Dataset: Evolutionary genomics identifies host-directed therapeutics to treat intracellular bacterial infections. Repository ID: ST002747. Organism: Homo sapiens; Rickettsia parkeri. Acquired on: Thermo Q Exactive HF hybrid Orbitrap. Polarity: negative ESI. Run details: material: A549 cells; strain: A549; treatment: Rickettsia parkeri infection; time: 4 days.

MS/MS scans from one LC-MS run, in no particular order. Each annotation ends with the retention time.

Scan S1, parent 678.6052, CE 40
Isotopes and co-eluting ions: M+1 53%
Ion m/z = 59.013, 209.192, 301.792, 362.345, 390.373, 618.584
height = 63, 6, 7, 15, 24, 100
ann = -, -, -, -, C26H48NO-, C40H76NO3- (C2H4O2 lost)
Call: Composition C42H80NO5-; not identified further. Class: Sphingolipids. (p = 1.00). Elutes at 7.4 min.

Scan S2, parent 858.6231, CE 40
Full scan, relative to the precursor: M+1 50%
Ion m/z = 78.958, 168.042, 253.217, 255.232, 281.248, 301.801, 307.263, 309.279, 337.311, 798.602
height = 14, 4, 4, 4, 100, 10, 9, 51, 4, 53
ann = -, C4H11NO4P-, C16H29O2-, -, C18H33O2-, -, C20H35O2-, C20H37O2-, -, C45H85NO8P- (C2H4O2 lost)
Call: [M+HCOO]- of PC 18:1_20:1, C46H88NO8P (rule-based lipid annotation). Elutes at 6.6 min.

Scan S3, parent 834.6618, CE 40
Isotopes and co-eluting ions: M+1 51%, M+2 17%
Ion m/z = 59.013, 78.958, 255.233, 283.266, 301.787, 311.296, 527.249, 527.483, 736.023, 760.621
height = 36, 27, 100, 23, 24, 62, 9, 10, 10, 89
ann = -, O3P-, C16H31O2-, -, -, -, -, -, -, C43H87NO7P- (C3H6O2 lost)
Call: [M+CH3COO]- of PC O-36:0, C44H90NO7P. (p = 0.96). Elutes at 7.5 min.

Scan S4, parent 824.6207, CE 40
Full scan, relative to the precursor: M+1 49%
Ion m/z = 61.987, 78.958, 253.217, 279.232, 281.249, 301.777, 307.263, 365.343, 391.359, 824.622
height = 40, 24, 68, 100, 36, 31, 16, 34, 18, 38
ann = -, -, C16H29O2-, C18H31O2-, C18H33O2-, -, C20H35O2-, -, -, C47H87NO8P- precursor
Call: phosphatidylethanolamine; PE 42:3; C47H88NO8P; [M-H]-. Elutes at 7.5 min.

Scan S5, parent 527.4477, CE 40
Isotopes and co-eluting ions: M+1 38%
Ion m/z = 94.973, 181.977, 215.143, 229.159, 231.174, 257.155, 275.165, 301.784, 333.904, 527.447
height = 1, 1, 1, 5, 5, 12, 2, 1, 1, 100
ann = -, -, C15H19O-, C16H21O-, C16H23O-, C17H21O2-, C17H23O3-, -, -, C35H59O3- precursor
Call: C35H59O3-; most likely C35H60O3 as [M-H]-. No structure assigned. (p = 0.98). Elutes at 7.5 min.
Ranked candidates for C35H60O3 [M-H]-: CCCCCCCCCCCCCCCCCCOC(=O)C=Cc1cc(C(C)(C)C)c(O)c(C(C)(C)C)c1, p=0.23; CCCCCCCCCCCCCCCCCCOC(=O)C=Cc1cc(C(C)(C)C)cc(C(C)(C)C)c1O, p=0.08; octadecyl 2-(3,5-ditert-butyl-2-hydroxyphenyl)prop-2-enoate, C=C(C(=O)OCCCCCCCCCCCCCCCCCC)c1cc(C(C)(C)C)cc(C(C)(C)C)c1O, p=0.03; none of these, p=0.66

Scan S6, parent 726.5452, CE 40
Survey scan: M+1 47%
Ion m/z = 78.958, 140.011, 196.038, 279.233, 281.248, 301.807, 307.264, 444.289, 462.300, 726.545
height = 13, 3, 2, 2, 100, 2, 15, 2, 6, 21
ann = -, -, -, -, C18H33O2-, -, C20H35O2-, -, C23H45NO6P-, C41H77NO7P- precursor
Call: [M-H]- of PE O-36:3, C41H78NO7P. (p = 0.95). Elutes at 6.5 min.

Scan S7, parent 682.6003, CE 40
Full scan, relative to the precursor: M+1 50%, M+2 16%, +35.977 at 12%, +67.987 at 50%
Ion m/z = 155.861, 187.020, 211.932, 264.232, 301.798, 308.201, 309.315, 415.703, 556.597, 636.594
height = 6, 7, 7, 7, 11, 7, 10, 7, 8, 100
ann = -, -, -, C17H30NO-, -, -, C21H41O-, -, -, C40H78NO4- (CH2O2 lost)
Call: Composition C41H80NO6-; not identified further. (p = 0.99). Elutes at 7.7 min.

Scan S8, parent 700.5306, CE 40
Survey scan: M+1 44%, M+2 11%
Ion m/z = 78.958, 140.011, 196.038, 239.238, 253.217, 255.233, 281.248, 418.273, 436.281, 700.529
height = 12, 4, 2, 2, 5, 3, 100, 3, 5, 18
ann = -, -, -, -, C16H29O2-, -, C18H33O2-, -, C21H43NO6P-, C39H75NO7P- precursor
Call: Composition C39H75NO7P-; not identified further. Class: Glycerophospholipids. (p = 1.00). Elutes at 6.4 min.

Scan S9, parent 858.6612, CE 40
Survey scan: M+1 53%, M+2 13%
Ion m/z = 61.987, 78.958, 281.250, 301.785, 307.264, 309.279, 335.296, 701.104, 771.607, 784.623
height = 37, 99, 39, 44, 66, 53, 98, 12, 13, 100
ann = -, -, -, -, C20H35O2-, C20H37O2-, C22H39O2-, -, -, C45H87NO7P- (C3H6O2 lost)
Call: Composition C48H93NO9P-; not identified further. Class: Glycerophospholipids. (p = 0.97). Elutes at 7.0 min.

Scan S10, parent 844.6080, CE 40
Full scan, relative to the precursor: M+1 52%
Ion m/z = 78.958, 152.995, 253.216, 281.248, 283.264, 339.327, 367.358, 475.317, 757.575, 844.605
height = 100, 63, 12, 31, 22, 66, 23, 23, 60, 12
ann = -, C3H6O5P-, C16H29O2-, C18H33O2-, C18H35O2-, C22H43O2-, C24H47O2-, C25H48O6P-, C43H82O8P- (C3H5NO2 lost), C46H87NO10P- precursor
Call: phosphatidylserine; PS 40:1; C46H88NO10P; [M-H]-. Elutes at 6.7 min.

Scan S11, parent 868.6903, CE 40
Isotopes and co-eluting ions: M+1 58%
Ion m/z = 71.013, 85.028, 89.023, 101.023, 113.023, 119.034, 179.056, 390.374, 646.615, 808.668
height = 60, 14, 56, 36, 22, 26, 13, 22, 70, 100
ann = -, C4H5O2-, -, -, -, C4H7O4-, C6H11O6-, C26H48NO-, C42H80NO3-, C48H90NO8- (C2H4O2 lost)
Call: C50H94NO10-; most likely C48H91NO8 as [M+CH3COO]-. No structure assigned. Class: Sphingolipids. (p = 0.99). Elutes at 7.4 min.

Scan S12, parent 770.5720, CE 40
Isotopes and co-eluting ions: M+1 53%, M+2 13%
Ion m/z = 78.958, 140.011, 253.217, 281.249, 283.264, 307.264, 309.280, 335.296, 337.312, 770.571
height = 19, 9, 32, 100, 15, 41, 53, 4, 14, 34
ann = -, C2H7NO4P-, C16H29O2-, C18H33O2-, C18H35O2-, C20H35O2-, C20H37O2-, -, -, C43H81NO8P- precursor
Call: phosphatidylethanolamine; PE 18:1_20:1; C43H82NO8P; [M-H]-. Elutes at 6.8 min.

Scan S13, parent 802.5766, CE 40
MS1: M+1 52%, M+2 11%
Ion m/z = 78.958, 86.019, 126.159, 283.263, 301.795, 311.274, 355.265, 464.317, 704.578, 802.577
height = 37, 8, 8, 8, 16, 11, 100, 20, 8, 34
ann = -, -, -, C18H35O2-, -, C23H35-, C24H35O2-, C30H42NO3-, -, C47H81NO7P- precursor
Call: C47H81NO7P-; most likely C47H82NO7P as [M-H]-. No structure assigned. Class: Glycerophospholipids. (p = 0.92). Elutes at 6.6 min.

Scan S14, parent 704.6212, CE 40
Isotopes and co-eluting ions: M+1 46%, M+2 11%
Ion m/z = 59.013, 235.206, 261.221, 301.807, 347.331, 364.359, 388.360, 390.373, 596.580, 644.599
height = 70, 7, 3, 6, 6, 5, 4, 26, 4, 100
ann = -, C16H27O-, -, -, C24H43O-, -, -, C26H48NO-, -, C42H78NO3- (C2H4O2 lost)
Call: Composition C44H82NO5-; not identified further. Class: Sphingolipids. (p = 1.00). Elutes at 7.5 min.

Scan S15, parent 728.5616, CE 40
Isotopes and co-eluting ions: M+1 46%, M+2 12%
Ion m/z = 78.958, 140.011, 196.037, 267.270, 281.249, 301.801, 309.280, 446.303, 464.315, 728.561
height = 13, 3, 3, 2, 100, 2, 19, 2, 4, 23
ann = -, -, -, -, C18H33O2-, -, C20H37O2-, -, -, C41H79NO7P- precursor
Call: C41H79NO7P-; most likely C41H80NO7P as [M-H]-. No structure assigned. Class: Glycerophospholipids. (p = 0.98). Elutes at 7.0 min.

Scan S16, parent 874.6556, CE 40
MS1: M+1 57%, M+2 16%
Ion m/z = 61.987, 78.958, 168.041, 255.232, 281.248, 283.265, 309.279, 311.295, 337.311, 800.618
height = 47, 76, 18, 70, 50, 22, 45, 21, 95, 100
ann = -, -, -, C16H31O2-, C18H33O2-, -, C20H37O2-, C20H39O2-, C22H41O2-, C45H87NO8P- (C3H6O2 lost)
Call: Head-group and chain ions give phosphatidylcholine: PC 16:0_22:1, C46H90NO8P, [M+CH3COO]-. Elutes at 7.2 min.

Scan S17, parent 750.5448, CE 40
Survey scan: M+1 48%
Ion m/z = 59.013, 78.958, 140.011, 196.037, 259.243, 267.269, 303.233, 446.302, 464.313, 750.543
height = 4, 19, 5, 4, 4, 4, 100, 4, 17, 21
ann = -, -, C2H7NO4P-, -, -, -, C20H31O2-, -, C23H47NO6P-, C43H77NO7P- precursor
Call: Composition C43H77NO7P-; not identified further. Class: Glycerophospholipids. (p = 1.00). Elutes at 6.4 min.

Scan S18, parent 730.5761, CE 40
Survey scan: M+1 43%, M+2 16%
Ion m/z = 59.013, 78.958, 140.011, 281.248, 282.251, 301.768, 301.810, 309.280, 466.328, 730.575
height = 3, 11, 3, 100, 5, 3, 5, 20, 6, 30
ann = -, -, -, C18H33O2-, -, -, -, C20H37O2-, -, C41H81NO7P- precursor
Call: C41H81NO7P-; most likely C41H82NO7P as [M-H]-. No structure assigned. Class: Glycerophospholipids. (p = 0.98). Elutes at 7.2 min.

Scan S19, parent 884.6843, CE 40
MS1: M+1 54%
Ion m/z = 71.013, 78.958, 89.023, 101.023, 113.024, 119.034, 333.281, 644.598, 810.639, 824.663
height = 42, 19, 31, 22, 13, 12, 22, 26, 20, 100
ann = -, -, C3H5O3-, -, C5H5O3-, C4H7O4-, -, C42H78NO3-, -, C48H90NO9- (C2H4O2 lost)
Call: C50H94NO11-; most likely C48H91NO9 as [M+CH3COO]-. No structure assigned. Class: Sphingolipids. (p = 0.97). Elutes at 7.3 min.
